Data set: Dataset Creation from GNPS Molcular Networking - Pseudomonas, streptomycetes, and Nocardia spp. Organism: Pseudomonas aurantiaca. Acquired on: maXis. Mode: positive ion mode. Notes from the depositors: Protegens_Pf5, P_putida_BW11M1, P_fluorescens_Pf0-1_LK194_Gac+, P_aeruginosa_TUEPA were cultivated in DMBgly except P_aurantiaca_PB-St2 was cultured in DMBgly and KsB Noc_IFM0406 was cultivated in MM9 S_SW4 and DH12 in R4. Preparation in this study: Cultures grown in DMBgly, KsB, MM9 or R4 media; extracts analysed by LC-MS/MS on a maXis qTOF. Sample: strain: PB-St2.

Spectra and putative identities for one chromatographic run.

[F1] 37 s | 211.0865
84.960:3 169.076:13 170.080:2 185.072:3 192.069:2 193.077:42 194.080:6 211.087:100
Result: Ion C13H11N2O+, likely [M+H]+ of C13H10N2O; structure open. Estimated probability 0.96.
Annotated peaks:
- 211.087: precursor
- 193.077: C13H9N2+ (H2O lost)
- 185.072: C11H9N2O+ (C2H2 lost)
- 169.076: C11H9N2+ (C2H2O lost)
Possible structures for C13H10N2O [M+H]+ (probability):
- 0.30 1-acetyl beta carboline, CC(=O)c1nccc2c1[nH]c1ccccc12
- 0.05 1-(3H-benzo[e]benzimidazol-2-yl)ethanone, CC(=O)c1nc2c(ccc3ccccc32)[nH]1
- 0.65 other

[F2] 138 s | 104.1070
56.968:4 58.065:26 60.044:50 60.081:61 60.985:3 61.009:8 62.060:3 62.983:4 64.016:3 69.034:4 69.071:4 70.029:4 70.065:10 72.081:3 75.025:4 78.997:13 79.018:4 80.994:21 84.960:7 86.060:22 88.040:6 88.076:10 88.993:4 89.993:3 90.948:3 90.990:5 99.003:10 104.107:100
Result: Composition C5H14NO+; not identified further. Estimated probability 0.98.
Annotated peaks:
- 104.107: precursor
- 88.076: C4H10NO+ (CH4 lost)
- 72.081: C4H10N+ (CH4O lost)
- 70.065: C4H8N+ (CH6O lost)
- 69.071: C5H9+ (H2O + NH3 lost)
- 62.060: C2H8NO+ (C3H6 lost)
- 60.081: C3H10N+ (C2H4O lost)
- 60.044: C2H6NO+ (C3H8 lost)
- 58.065: C3H8N+ (C2H6O lost)

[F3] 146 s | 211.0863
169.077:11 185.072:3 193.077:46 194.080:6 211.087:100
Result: Ion C13H11N2O+, likely [M+H]+ of C13H10N2O; structure open. Estimated probability 0.96.
Annotated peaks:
- 211.087: precursor
- 193.077: C13H9N2+ (H2O lost)
- 185.072: C11H9N2O+ (C2H2 lost)
- 169.077: C11H9N2+ (C2H2O lost)
Possible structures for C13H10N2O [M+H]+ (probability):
- 0.30 1-acetyl beta carboline, CC(=O)c1nccc2c1[nH]c1ccccc12
- 0.05 1-(3H-benzo[e]benzimidazol-2-yl)ethanone, CC(=O)c1nc2c(ccc3ccccc32)[nH]1
- 0.65 other

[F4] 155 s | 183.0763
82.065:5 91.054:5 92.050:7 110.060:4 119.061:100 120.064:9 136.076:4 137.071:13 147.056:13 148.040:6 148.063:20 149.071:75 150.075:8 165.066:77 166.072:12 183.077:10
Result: Ion C8H11N2O3+, likely [M+H]+ of C8H10N2O3; structure open. Estimated probability 0.95.
Annotated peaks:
- 183.077: precursor
- 165.066: C8H9N2O2+ (H2O lost)
- 148.063: C8H8N2O+•
- 148.040: C8H6NO2+ (H2O + NH3 lost)
- 147.056: C8H7N2O+ (2 H2O lost)
- 137.071: C7H9N2O+ (CH2O2 lost)
- 119.061: C7H7N2+ (CH2O2 + H2O lost)
- 110.060: C6H8NO+ (C2H3NO2 lost)
- 92.050: C6H6N+ (C2H5NO3 lost)
- 91.054: C7H7+ (CH4N2O3 lost)
- 82.065: C5H8N+ (C3H3NO3 lost)
Possible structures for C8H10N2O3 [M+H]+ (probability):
- 0.30 Cc1ncc(CO)c(C=NO)c1O
- 0.08 Cc1c(CO)cnc(C=NO)c1O
- 0.62 other

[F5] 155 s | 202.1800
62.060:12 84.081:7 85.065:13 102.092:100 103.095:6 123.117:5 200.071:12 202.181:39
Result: C11H23NO2, seen as [M+H]+. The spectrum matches 4-Hydroxy-1-(2-hydroxyethyl)-2,2,6,6-tetramethylpiperidine, CC1(C)CC(O)CC(C)(C)N1CCO (MSI level 2).
Annotated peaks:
- 202.181: precursor
- 123.117: C9H15+ (C2H9NO2 lost)
- 102.092: C5H12NO+ (C6H12O lost)
- 85.065: C5H9O+ (C6H15NO lost)
- 84.081: C5H10N+ tetrahydropyridinium (piperidine type)
- 62.060: C2H8NO+ (C9H16O lost)

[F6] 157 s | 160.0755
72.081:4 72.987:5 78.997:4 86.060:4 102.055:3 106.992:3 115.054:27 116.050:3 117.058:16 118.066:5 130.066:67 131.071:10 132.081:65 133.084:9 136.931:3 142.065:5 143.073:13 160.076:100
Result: Ion C10H10NO+, likely [M+H]+ of C10H9NO; structure open. Estimated probability 0.96.
Annotated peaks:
- 160.076: precursor
- 143.073: C10H9N+•
- 142.065: C10H8N+ (H2O lost)
- 132.081: C9H10N+ (CO lost)
- 130.066: C9H8N+ (CH2O lost)
- 118.066: C8H8N+ (C2H2O lost)
- 117.058: C8H7N+•
- 116.050: C8H6N+ (C2H4O lost)
- 115.054: C9H7+ (CH3NO lost)
Possible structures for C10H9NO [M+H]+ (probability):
- 0.35 quinolin-4-ylmethanol, OCc1ccnc2ccccc12
- 0.65 other

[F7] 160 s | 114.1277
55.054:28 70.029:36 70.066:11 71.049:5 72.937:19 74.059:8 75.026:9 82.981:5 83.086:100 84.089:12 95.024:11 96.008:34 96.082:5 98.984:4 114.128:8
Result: Ion C7H16N+, likely [M+H]+ of C7H15N; structure open. Class: Organonitrogen compounds. Estimated probability 0.97.
Annotated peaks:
- 114.128: precursor
- 83.086: C6H11+ (CH5N lost)
- 70.066: C4H8N+ (C3H8 lost)
- 55.054: C4H7+ (C3H9N lost)
Possible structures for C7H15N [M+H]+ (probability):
- 0.29 N-methylcyclohexylamine, CNC1CCCCC1
- 0.71 other

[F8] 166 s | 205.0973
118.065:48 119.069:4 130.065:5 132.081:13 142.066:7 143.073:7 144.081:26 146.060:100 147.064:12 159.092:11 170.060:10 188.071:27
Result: [M+H]+ of Tryptophan (C11H12N2O2); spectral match. NC(Cc1c[nH]c2ccccc12)C(=O)O. Compound class: Indoles and derivatives.
Annotated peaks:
- 188.071: C11H10NO2+ (NH3 lost)
- 170.060: C11H8NO+ (H2O + NH3 lost)
- 159.092: C10H11N2+ tryptophan immonium
- 146.060: C9H8NO+ (C2H5NO lost)
- 144.081: C10H10N+ (CH3NO2 lost)
- 142.066: C10H8N+ (CH5NO2 lost)
- 132.081: C9H10N+ (C2H3NO2 lost)
- 130.065: C9H8N+ indolylmethyl (quinolinium)
- 118.065: C8H8N+ (C3H5NO2 lost)

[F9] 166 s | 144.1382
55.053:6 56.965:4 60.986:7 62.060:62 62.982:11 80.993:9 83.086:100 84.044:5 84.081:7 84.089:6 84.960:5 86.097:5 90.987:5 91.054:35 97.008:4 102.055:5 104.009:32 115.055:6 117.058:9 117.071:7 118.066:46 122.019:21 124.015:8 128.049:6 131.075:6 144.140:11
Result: Ion C8H18NO+, likely [M+H]+ of C8H17NO; structure open. Estimated probability 0.97.
Annotated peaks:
- 144.140: precursor
- 86.097: C5H12N+ (C3H6O lost)
- 84.081: C5H10N+ (C3H8O lost)
- 83.086: C6H11+ (C2H7NO lost)
- 62.060: C2H8NO+ (C6H10 lost)
- 55.053: C4H7+ (C4H11NO lost)
Possible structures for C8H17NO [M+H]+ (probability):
- 0.13 2-(cyclohexylamino)ethanol, OCCNC1CCCCC1
- 0.87 other

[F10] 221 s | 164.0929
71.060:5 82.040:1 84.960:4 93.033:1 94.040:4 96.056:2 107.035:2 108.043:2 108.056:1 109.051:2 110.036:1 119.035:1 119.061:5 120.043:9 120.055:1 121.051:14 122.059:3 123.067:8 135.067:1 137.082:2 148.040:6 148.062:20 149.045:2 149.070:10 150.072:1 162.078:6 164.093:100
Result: [M+H]+ of C7H9N5. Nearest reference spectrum 6-dimethylaminopurine, CN(C)c1ncnc2nc[nH]c12; the fit is partial, so an isomer is as likely. Compound class: Organoheterocyclic compounds / Imidazopyrimidines.
Annotated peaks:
- 164.093: precursor
- 149.070: C6H7N5+•
- 148.062: C6H6N5+ (CH4 lost)
- 137.082: C6H9N4+ (HCN lost)
- 135.067: C6H7N4+ (CH3N lost)
- 123.067: C5H7N4+ (C2H3N lost)
- 122.059: C5H6N4+•
- 121.051: C5H5N4+ (C2H5N lost)
- 120.043: C5H4N4+•
- 119.035: C5H3N4+ (C2H7N lost)
- 108.056: C5H6N3+ (C2H4N2 lost)
- 96.056: C4H6N3+ (C3H4N2 lost)
- 94.040: C4H4N3+ (C3H6N2 lost)
- 82.040: C3H4N3+ (C4H6N2 lost)
- 71.060: C3H7N2+ (C4H3N3 lost)

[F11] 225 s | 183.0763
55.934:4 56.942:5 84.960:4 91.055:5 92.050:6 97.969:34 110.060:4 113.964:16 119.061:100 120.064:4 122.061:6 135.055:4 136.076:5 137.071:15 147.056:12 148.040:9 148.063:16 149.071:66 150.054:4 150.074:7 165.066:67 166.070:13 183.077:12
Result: Ion C8H11N2O3+, likely [M+H]+ of C8H10N2O3; structure open. Estimated probability 0.99.
Annotated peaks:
- 183.077: precursor
- 165.066: C8H9N2O2+ (H2O lost)
- 148.063: C8H8N2O+•
- 148.040: C8H6NO2+ (H2O + NH3 lost)
- 147.056: C8H7N2O+ (2 H2O lost)
- 137.071: C7H9N2O+ (CH2O2 lost)
- 135.055: C7H7N2O+ (CH4O2 lost)
- 122.061: C7H8NO+ (CH3NO2 lost)
- 119.061: C7H7N2+ (CH2O2 + H2O lost)
- 110.060: C6H8NO+ (C2H3NO2 lost)
- 92.050: C6H6N+ (C2H5NO3 lost)
- 91.055: C7H7+ (CH4N2O3 lost)

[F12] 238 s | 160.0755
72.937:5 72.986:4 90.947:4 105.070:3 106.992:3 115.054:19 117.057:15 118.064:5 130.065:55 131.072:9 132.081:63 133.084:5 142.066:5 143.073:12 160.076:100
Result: Composition C10H10NO+; not identified further. Estimated probability 1.00.
Annotated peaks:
- 160.076: precursor
- 143.073: C10H9N+•
- 142.066: C10H8N+ (H2O lost)
- 132.081: C9H10N+ (CO lost)
- 131.072: C9H9N+•
- 130.065: C9H8N+ (CH2O lost)
- 117.057: C8H7N+•
- 115.054: C9H7+ (CH3NO lost)
- 105.070: C8H9+ (C2HNO lost)
